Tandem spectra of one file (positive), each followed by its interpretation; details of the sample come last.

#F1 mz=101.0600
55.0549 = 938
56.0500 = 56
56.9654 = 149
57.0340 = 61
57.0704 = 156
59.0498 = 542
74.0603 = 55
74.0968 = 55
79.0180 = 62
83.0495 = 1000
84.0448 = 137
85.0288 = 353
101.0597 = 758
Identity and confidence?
Likely formula C5H8O2 ([M+H]+, ion C5H9O2+). Elutes at 163 s.
Assigned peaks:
- 55.0549 C4H7+ loss of CH2O2
- 57.0340 C3H5O+ loss of C2H4O
- 57.0704 C4H9+ loss of CO2
- 59.0498 C3H7O+ loss of C2H2O
- 83.0495 C5H7O+ loss of H2O
- 85.0288 C4H5O2+ loss of CH4
- 101.0597 C5H9O2+ (precursor)
Chance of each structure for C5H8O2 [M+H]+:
- Acetylacetone, CC(=O)CC(C)=O 35%
- 4-Oxopentanal, CC(=O)CCC=O 10%
- Glutaraldehyde, O=CCCCC=O 9%
- not listed 46%

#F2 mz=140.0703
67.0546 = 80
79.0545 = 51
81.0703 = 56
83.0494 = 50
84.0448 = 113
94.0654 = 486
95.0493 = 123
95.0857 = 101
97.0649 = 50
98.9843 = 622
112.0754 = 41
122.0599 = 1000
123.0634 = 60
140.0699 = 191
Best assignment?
Ion formula C7H10NO2+; adduct and structure open. Elutes at 152 s.
Assigned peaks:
- 67.0546 C5H7+ loss of C2H3NO2
- 79.0545 C6H7+ loss of CH3NO2
- 81.0703 C6H9+ loss of CHNO2
- 83.0494 C5H7O+ loss of C2H3NO
- 84.0448 C4H6NO+ loss of C3H4O
- 94.0654 C6H8N+ loss of CH2O2
- 95.0493 C6H7O+ loss of CH3NO
- 97.0649 C6H9O+ loss of HNCO
- 112.0754 C6H10NO+ loss of CO
- 122.0599 C7H8NO+ loss of H2O
- 140.0699 C7H10NO2+ (precursor)

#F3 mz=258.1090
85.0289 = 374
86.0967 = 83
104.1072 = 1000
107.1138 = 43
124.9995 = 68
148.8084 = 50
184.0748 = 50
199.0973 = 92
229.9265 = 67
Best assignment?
Ion formula C8H21NO6P+; adduct and structure open. Elutes at 168 s.
Assigned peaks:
- 85.0289 C4H5O2+
- 86.0967 C5H12N+
- 104.1072 C5H14NO+
- 124.9995 C2H6O4P+

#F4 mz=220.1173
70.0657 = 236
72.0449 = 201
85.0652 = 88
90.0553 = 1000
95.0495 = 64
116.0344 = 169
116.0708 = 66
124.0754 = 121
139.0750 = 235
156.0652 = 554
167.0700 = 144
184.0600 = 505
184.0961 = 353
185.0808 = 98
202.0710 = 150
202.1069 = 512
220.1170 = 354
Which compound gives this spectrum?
Ion formula C9H18NO5+; adduct and structure open. Elutes at 146 s.
Assigned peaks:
- 70.0657 C4H8N+
- 72.0449 C3H6NO+
- 85.0652 C5H9O+
- 90.0553 C3H8NO2+
- 95.0495 C6H7O+
- 116.0344 C4H6NO3+
- 116.0708 C5H10NO2+
- 124.0754 C7H10NO+ loss of C2H8O4
- 139.0750 C8H11O2+ loss of CH7NO3
- 156.0652 C7H10NO3+ loss of C2H8O2
- 167.0700 C9H11O3+ loss of 2 H2O + NH3
- 184.0961 C9H14NO3+ loss of 2 H2O
- 185.0808 C9H13O4+ loss of H2O + NH3
- 202.1069 C9H16NO4+ loss of H2O
- 220.1170 C9H18NO5+ (precursor)

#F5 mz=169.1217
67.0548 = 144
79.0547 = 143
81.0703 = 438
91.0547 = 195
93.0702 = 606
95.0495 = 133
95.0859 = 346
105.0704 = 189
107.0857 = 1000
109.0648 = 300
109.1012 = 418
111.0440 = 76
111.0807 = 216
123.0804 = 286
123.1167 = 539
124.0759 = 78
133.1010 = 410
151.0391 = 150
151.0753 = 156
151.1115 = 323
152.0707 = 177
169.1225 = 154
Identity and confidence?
Ion formula C10H17O2+; adduct and structure open. Elutes at 171 s.
Assigned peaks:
- 67.0548 C5H7+
- 79.0547 C6H7+ loss of C4H10O2
- 81.0703 C6H9+ loss of C4H8O2
- 91.0547 C7H7+ loss of C3H10O2
- 93.0702 C7H9+ loss of C3H8O2
- 95.0495 C6H7O+ loss of C4H10O
- 95.0859 C7H11+ loss of C3H6O2
- 105.0704 C8H9+ loss of C2H8O2
- 107.0857 C8H11+ loss of C2H6O2
- 109.0648 C7H9O+ loss of C3H8O
- 109.1012 C8H13+ loss of C2H4O2
- 111.0440 C6H7O2+ loss of C4H10
- 111.0807 C7H11O+ loss of C3H6O
- 123.0804 C8H11O+ loss of C2H6O
- 123.1167 C9H15+ loss of CH2O2
- 133.1010 C10H13+ loss of 2 H2O
- 151.1115 C10H15O+ loss of H2O
- 169.1225 C10H17O2+ (precursor)

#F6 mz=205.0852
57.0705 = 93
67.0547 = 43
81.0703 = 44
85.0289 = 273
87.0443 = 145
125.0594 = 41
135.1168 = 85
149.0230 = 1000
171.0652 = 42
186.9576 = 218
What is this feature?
Ion formula C12H13O3+; adduct and structure open. Elutes at 150 s.
Assigned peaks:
- 57.0705 C4H9+
- 67.0547 C5H7+
- 81.0703 C6H9+
- 85.0289 C4H5O2+
- 87.0443 C4H7O2+
- 125.0594 C7H9O2+ loss of C5H4O
- 149.0230 C8H5O3+ loss of C4H8
Chance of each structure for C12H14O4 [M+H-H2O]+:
- Monobutyl phthalate, CCCCOC(=O)c1ccccc1C(=O)O 33%
- Diethyl phthalate, CCOC(=O)c1ccccc1C(=O)OCC 6%
- not listed 61%

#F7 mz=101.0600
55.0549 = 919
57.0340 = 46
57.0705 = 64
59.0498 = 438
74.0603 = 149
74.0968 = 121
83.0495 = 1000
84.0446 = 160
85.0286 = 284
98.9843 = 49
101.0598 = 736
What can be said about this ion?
Likely formula C5H8O2 ([M+H]+, ion C5H9O2+). Elutes at 153 s.
Assigned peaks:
- 55.0549 C4H7+ loss of CH2O2
- 57.0340 C3H5O+ loss of C2H4O
- 57.0705 C4H9+ loss of CO2
- 59.0498 C3H7O+ loss of C2H2O
- 83.0495 C5H7O+ loss of H2O
- 85.0286 C4H5O2+ loss of CH4
- 101.0598 C5H9O2+ (precursor)
Chance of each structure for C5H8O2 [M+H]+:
- Acetylacetone, CC(=O)CC(C)=O 35%
- 4-Oxopentanal, CC(=O)CCC=O 10%
- Glutaraldehyde, O=CCCCC=O 9%
- not listed 46%

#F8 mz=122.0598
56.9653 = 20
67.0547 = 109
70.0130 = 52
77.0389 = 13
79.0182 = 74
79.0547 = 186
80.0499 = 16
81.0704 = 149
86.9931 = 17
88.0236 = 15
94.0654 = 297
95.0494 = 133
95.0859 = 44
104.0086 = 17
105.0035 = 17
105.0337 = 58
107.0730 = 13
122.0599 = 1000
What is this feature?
Ion formula C7H8NO+; adduct and structure open. Elutes at 162 s.
Assigned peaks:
- 67.0547 C5H7+ loss of C2HNO
- 77.0389 C6H5+ loss of CH3NO
- 79.0182 C5H3O+ loss of C2H5N
- 79.0547 C6H7+ loss of HNCO
- 80.0499 C5H6N+ loss of C2H2O
- 94.0654 C6H8N+ loss of CO
- 95.0494 C6H7O+ loss of HCN
- 105.0337 C7H5O+ loss of NH3
- 122.0599 C7H8NO+ (precursor)
Chance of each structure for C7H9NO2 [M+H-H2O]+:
- Gabaculine, NC1C=CC=C(C(=O)O)C1 22%
- 4-[amino(hydroxy)methyl]phenol, NC(O)c1ccc(O)cc1 6%
- 3,4-Dihydroxybenzylamine, NCc1ccc(O)c(O)c1 3%
- not listed 69%

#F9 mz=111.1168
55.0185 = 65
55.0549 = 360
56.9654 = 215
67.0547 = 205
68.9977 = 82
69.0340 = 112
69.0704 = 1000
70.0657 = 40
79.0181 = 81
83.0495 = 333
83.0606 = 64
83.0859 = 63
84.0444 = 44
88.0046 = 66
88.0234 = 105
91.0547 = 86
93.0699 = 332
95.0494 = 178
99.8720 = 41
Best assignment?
Ion formula C8H15+; adduct and structure open. Elutes at 152 s.
Assigned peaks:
- 55.0549 C4H7+ loss of C4H8
- 67.0547 C5H7+ loss of C3H8
- 69.0704 C5H9+ loss of C3H6
- 83.0859 C6H11+ loss of C2H4

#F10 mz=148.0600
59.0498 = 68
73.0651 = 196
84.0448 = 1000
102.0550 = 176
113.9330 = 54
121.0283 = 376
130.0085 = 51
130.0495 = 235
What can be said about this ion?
[M+H]+ of C5H9NO4: glutamic acid, NC(CCC(=O)O)C(=O)O. Class: Carboxylic acids and derivatives. Elutes at 150 s.
Assigned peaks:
- 59.0498 C3H7O+ loss of C2H3NO3
- 73.0651 C4H9O+ loss of CHNO3
- 84.0448 C4H6NO+ loss of CH2O2 + H2O
- 102.0550 C4H8NO2+ loss of CH2O2
- 130.0495 C5H8NO3+ loss of H2O
Chance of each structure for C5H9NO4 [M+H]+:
- glutamic acid, NC(CCC(=O)O)C(=O)O 92%
- not listed 8%

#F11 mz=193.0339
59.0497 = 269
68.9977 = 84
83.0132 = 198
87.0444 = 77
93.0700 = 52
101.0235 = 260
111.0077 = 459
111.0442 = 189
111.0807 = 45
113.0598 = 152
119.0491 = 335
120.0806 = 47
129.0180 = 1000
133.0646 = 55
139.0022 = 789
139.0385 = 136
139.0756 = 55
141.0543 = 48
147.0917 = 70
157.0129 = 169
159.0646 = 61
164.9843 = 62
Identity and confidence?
Likely formula C6H8O7 ([M+H]+, ion C6H9O7+). Class: Carboxylic acids and derivatives. Elutes at 144 s.
Assigned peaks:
- 59.0497 C3H7O+
- 68.9977 C3HO2+
- 83.0132 C4H3O2+
- 87.0444 C4H7O2+
- 101.0235 C4H5O3+ loss of C2H4O4
- 111.0077 C5H3O3+ loss of CH6O4
- 129.0180 C5H5O4+ loss of CH2O2 + H2O
- 157.0129 C6H5O5+ loss of 2 H2O
Chance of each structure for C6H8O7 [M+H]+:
- Citric acid, O=C(O)CC(O)(CC(=O)O)C(=O)O 42%
- 2,3,4,5-tetrahydroxy-6-oxohex-2-enoic acid, O=CC(O)C(O)C(O)=C(O)C(=O)O 17%
- 2-[(3R)-3,5,5-trihydroxy-2-oxooxolan-3-yl]acetic acid, O=C(O)CC1(O)CC(O)(O)OC1=O 5%
- 3,5,6-trihydroxy-4-oxooxane-2-carboxylic acid, O=C1C(O)C(O)OC(C(=O)O)C1O 5%
- not listed 31%

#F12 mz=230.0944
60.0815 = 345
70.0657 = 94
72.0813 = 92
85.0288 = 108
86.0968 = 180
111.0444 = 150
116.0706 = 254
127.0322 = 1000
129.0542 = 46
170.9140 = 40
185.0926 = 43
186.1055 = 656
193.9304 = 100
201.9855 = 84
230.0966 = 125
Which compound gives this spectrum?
Ion formula C9H16N3O2S+; adduct and structure open. Class: Carboxylic acids and derivatives. Elutes at 153 s.
Assigned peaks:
- 60.0815 C3H10N+
- 70.0657 C4H8N+
- 72.0813 C4H10N+
- 85.0288 C4H5O2+
- 86.0968 C5H12N+
- 111.0444 C6H7O2+
- 116.0706 C5H10NO2+
- 127.0322 C5H7N2S+
- 186.1055 C8H16N3S+ loss of CO2
- 230.0966 C9H16N3O2S+ (precursor)

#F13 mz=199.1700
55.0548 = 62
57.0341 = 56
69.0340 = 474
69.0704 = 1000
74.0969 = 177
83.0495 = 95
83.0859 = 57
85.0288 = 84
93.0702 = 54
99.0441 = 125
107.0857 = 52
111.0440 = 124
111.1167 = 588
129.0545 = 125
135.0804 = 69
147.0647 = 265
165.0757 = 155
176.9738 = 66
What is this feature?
Ion formula C12H23O2+; adduct and structure open. Elutes at 143 s.
Assigned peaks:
- 55.0548 C4H7+
- 57.0341 C3H5O+
- 69.0340 C4H5O+
- 69.0704 C5H9+
- 83.0495 C5H7O+
- 83.0859 C6H11+
- 85.0288 C4H5O2+
- 93.0702 C7H9+
- 99.0441 C5H7O2+
- 107.0857 C8H11+ loss of C4H12O2
- 111.1167 C8H15+ loss of C4H8O2

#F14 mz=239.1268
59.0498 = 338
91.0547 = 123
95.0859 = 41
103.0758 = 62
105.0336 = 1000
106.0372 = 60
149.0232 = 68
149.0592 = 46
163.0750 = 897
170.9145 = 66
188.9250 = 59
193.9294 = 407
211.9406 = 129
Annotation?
Likely formula C13H18O4 ([M+H]+, ion C13H19O4+). Elutes at 169 s.
Assigned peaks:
- 59.0498 C3H7O+
- 91.0547 C7H7+
- 95.0859 C7H11+
- 103.0758 C5H11O2+
- 105.0336 C7H5O+
- 149.0592 C9H9O2+ loss of C4H10O2
- 163.0750 C10H11O2+ loss of C3H8O2
Chance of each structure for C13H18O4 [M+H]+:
- 2-[2-(2-methoxyethoxy)ethoxy]-1-phenylethanone, COCCOCCOCC(=O)c1ccccc1 14%
- 1-(2-hydroxypropoxy)propan-2-yl benzoate, CC(O)COCC(C)OC(=O)c1ccccc1 9%
- not listed 77%

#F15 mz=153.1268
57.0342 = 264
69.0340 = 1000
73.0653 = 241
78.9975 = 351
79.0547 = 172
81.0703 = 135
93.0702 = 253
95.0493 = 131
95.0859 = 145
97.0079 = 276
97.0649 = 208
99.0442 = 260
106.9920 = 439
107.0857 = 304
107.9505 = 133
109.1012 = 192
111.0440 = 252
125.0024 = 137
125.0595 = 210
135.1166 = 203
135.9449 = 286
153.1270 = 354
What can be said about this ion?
Ion formula C10H17O+; adduct and structure open. Possibly formed in the source. Elutes at 167 s.
Assigned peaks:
- 57.0342 C3H5O+ loss of C7H12
- 69.0340 C4H5O+ loss of C6H12
- 73.0653 C4H9O+ loss of C6H8
- 79.0547 C6H7+ loss of C4H10O
- 81.0703 C6H9+ loss of C4H8O
- 93.0702 C7H9+ loss of C3H8O
- 95.0493 C6H7O+ loss of C4H10
- 95.0859 C7H11+ loss of C3H6O
- 97.0649 C6H9O+ loss of C4H8
- 107.0857 C8H11+ loss of C2H6O
- 109.1012 C8H13+ loss of C2H4O
- 135.1166 C10H15+ loss of H2O
- 153.1270 C10H17O+ (precursor)

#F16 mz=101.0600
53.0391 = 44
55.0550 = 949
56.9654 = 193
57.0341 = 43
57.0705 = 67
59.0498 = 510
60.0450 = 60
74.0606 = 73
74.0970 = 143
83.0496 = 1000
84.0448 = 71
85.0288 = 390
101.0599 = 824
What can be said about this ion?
Likely formula C5H8O2 ([M+H]+, ion C5H9O2+). Elutes at 174 s.
Assigned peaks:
- 53.0391 C4H5+ loss of CH4O2
- 55.0550 C4H7+ loss of CH2O2
- 57.0341 C3H5O+ loss of C2H4O
- 57.0705 C4H9+ loss of CO2
- 59.0498 C3H7O+ loss of C2H2O
- 83.0496 C5H7O+ loss of H2O
- 85.0288 C4H5O2+ loss of CH4
- 101.0599 C5H9O2+ (precursor)
Chance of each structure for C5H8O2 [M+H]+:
- Acetylacetone, CC(=O)CC(C)=O 35%
- 4-Oxopentanal, CC(=O)CCC=O 10%
- Glutaraldehyde, O=CCCCC=O 9%
- not listed 46%

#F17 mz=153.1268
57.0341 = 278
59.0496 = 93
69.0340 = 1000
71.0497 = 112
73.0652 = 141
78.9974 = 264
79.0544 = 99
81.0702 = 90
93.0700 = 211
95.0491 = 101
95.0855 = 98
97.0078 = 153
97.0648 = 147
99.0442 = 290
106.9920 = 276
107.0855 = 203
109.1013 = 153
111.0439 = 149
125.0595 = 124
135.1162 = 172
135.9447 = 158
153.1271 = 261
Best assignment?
Ion formula C10H17O+; adduct and structure open. Elutes at 156 s.
Assigned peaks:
- 57.0341 C3H5O+ loss of C7H12
- 59.0496 C3H7O+ loss of C7H10
- 69.0340 C4H5O+ loss of C6H12
- 71.0497 C4H7O+ loss of C6H10
- 73.0652 C4H9O+ loss of C6H8
- 79.0544 C6H7+ loss of C4H10O
- 81.0702 C6H9+ loss of C4H8O
- 93.0700 C7H9+ loss of C3H8O
- 95.0491 C6H7O+ loss of C4H10
- 95.0855 C7H11+ loss of C3H6O
- 97.0648 C6H9O+ loss of C4H8
- 107.0855 C8H11+ loss of C2H6O
- 109.1013 C8H13+ loss of C2H4O
- 135.1162 C10H15+ loss of H2O
- 153.1271 C10H17O+ (precursor)

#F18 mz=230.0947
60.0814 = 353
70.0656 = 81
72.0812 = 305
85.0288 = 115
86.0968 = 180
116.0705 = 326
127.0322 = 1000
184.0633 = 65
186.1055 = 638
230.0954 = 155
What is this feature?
Ion formula C9H16N3O2S+; adduct and structure open. Class: Carboxylic acids and derivatives. Elutes at 142 s.
Assigned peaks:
- 60.0814 C3H10N+
- 70.0656 C4H8N+
- 72.0812 C4H10N+
- 85.0288 C4H5O2+
- 86.0968 C5H12N+
- 116.0705 C5H10NO2+
- 127.0322 C5H7N2S+
- 186.1055 C8H16N3S+ loss of CO2
- 230.0954 C9H16N3O2S+ (precursor)

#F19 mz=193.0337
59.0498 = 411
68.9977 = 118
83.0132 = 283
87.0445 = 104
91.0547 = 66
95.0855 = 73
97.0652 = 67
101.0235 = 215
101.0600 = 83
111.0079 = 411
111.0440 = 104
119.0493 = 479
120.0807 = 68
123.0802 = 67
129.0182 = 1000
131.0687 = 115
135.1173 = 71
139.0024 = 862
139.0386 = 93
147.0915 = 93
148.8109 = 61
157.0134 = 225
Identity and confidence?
Likely formula C6H8O7 ([M+H]+, ion C6H9O7+). Class: Carboxylic acids and derivatives. Elutes at 154 s.
Assigned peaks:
- 59.0498 C3H7O+
- 68.9977 C3HO2+
- 83.0132 C4H3O2+
- 87.0445 C4H7O2+
- 101.0235 C4H5O3+ loss of C2H4O4
- 111.0079 C5H3O3+ loss of CH6O4
- 129.0182 C5H5O4+ loss of CH2O2 + H2O
- 157.0134 C6H5O5+ loss of 2 H2O
Chance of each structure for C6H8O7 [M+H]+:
- Citric acid, O=C(O)CC(O)(CC(=O)O)C(=O)O 42%
- 2,3,4,5-tetrahydroxy-6-oxohex-2-enoic acid, O=CC(O)C(O)C(O)=C(O)C(=O)O 17%
- 2-[(3R)-3,5,5-trihydroxy-2-oxooxolan-3-yl]acetic acid, O=C(O)CC1(O)CC(O)(O)OC1=O 5%
- 3,5,6-trihydroxy-4-oxooxane-2-carboxylic acid, O=C1C(O)C(O)OC(C(=O)O)C1O 5%
- not listed 31%

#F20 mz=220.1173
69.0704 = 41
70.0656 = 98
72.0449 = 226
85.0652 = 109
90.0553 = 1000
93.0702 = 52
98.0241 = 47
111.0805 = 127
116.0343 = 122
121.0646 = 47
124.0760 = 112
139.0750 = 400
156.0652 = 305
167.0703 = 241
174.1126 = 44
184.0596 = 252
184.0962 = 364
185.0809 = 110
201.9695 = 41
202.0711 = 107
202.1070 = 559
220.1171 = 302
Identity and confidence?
Ion formula C9H18NO5+; adduct and structure open. Elutes at 156 s.
Assigned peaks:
- 69.0704 C5H9+
- 70.0656 C4H8N+
- 72.0449 C3H6NO+
- 85.0652 C5H9O+
- 90.0553 C3H8NO2+
- 93.0702 C7H9+
- 98.0241 C4H4NO2+
- 111.0805 C7H11O+
- 116.0343 C4H6NO3+
- 121.0646 C8H9O+ loss of CH9NO4
- 124.0760 C7H10NO+ loss of C2H8O4
- 139.0750 C8H11O2+ loss of CH7NO3
- 156.0652 C7H10NO3+ loss of C2H8O2
- 167.0703 C9H11O3+ loss of 2 H2O + NH3
- 174.1126 C8H16NO3+ loss of CH2O2
- 184.0962 C9H14NO3+ loss of 2 H2O
- 185.0809 C9H13O4+ loss of H2O + NH3
- 202.1070 C9H16NO4+ loss of H2O
- 220.1171 C9H18NO5+ (precursor)

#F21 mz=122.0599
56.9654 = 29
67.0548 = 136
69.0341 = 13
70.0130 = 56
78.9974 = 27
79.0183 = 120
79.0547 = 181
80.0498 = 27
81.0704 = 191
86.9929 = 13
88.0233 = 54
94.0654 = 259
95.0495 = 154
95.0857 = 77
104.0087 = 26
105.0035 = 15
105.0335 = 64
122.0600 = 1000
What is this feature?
Ion formula C7H8NO+; adduct and structure open. Elutes at 173 s.
Assigned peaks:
- 67.0548 C5H7+ loss of C2HNO
- 69.0341 C4H5O+ loss of C3H3N
- 79.0183 C5H3O+ loss of C2H5N
- 79.0547 C6H7+ loss of HNCO
- 80.0498 C5H6N+ loss of C2H2O
- 94.0654 C6H8N+ loss of CO
- 95.0495 C6H7O+ loss of HCN
- 105.0335 C7H5O+ loss of NH3
- 122.0600 C7H8NO+ (precursor)
Chance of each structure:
- Benzamide, NC(=O)c1ccccc1 as [M+H]+ 17%
- Gabaculine, NC1C=CC=C(C(=O)O)C1 as [M+H-H2O]+ 7%
- NC=C1C=CC=CC1=O as [M+H]+ 3%
- 6-aminocyclohexa-1,3-diene-1-carboxylic acid, NC1CC=CC=C1C(=O)O as [M+H-H2O]+ 3%
- not listed 70%

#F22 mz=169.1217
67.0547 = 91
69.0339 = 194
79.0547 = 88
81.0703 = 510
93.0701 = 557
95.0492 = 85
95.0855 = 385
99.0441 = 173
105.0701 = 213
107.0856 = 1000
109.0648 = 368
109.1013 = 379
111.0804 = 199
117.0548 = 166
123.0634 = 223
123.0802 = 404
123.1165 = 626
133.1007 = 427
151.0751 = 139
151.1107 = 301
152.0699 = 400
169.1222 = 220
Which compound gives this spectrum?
Likely formula C10H16O2 ([M+H]+, ion C10H17O2+). Elutes at 155 s.
Assigned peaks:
- 67.0547 C5H7+
- 69.0339 C4H5O+
- 79.0547 C6H7+ loss of C4H10O2
- 81.0703 C6H9+ loss of C4H8O2
- 93.0701 C7H9+ loss of C3H8O2
- 95.0492 C6H7O+ loss of C4H10O
- 95.0855 C7H11+ loss of C3H6O2
- 99.0441 C5H7O2+ loss of C5H10
- 105.0701 C8H9+ loss of C2H8O2
- 107.0856 C8H11+ loss of C2H6O2
- 109.0648 C7H9O+ loss of C3H8O
- 109.1013 C8H13+ loss of C2H4O2
- 111.0804 C7H11O+ loss of C3H6O
- 123.0802 C8H11O+ loss of C2H6O
- 123.1165 C9H15+ loss of CH2O2
- 133.1007 C10H13+ loss of 2 H2O
- 151.1107 C10H15O+ loss of H2O
- 169.1222 C10H17O2+ (precursor)

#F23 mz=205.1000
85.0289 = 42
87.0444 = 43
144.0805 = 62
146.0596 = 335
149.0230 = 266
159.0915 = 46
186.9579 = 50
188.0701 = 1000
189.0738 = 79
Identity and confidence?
Not annotated. Elutes at 163 s.

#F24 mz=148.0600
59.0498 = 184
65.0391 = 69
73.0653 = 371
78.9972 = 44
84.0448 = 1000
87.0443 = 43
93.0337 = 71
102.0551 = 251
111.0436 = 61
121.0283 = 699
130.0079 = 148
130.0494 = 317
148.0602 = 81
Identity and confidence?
[M+H]+ of C5H9NO4: glutamic acid, NC(CCC(=O)O)C(=O)O. Class: Carboxylic acids and derivatives. Elutes at 160 s.
Assigned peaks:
- 59.0498 C3H7O+ loss of C2H3NO3
- 73.0653 C4H9O+ loss of CHNO3
- 84.0448 C4H6NO+ loss of CH2O2 + H2O
- 87.0443 C4H7O2+ loss of CH3NO2
- 102.0551 C4H8NO2+ loss of CH2O2
- 130.0494 C5H8NO3+ loss of H2O
- 148.0602 C5H10NO4+ (precursor)
Chance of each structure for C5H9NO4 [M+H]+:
- glutamic acid, NC(CCC(=O)O)C(=O)O 91%
- not listed 9%

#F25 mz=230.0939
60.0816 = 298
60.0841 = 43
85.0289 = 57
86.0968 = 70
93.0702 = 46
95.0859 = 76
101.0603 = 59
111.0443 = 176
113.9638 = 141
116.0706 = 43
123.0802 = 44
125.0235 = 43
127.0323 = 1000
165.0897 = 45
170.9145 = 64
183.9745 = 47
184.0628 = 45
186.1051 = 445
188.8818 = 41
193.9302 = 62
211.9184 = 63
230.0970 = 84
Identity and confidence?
Ion formula C9H16N3O2S+; adduct and structure open. Class: Carboxylic acids and derivatives. Elutes at 163 s.
Assigned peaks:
- 60.0816 C3H10N+
- 85.0289 C4H5O2+
- 86.0968 C5H12N+
- 93.0702 C7H9+
- 95.0859 C7H11+
- 101.0603 C5H9O2+
- 111.0443 C6H7O2+
- 113.9638 C3NO2S+
- 116.0706 C5H10NO2+
- 123.0802 C8H11O+
- 127.0323 C5H7N2S+
- 186.1051 C8H16N3S+ loss of CO2
- 230.0970 C9H16N3O2S+ (precursor)

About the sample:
Organisms in the study include: Bacteria, Fungi
MS platform: Q Exactive Plus
Study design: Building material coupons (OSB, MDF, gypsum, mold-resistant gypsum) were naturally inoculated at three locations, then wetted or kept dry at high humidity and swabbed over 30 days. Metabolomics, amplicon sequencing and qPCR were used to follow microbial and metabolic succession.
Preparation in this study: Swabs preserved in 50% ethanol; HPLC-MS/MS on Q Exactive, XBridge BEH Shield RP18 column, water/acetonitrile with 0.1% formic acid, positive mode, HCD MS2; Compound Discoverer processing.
Material: building material coupon swab
Setting: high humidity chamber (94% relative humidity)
Title: Microbial and metabolic succession on common building materials under high humidity conditions
Tags: metabolomics, built environment
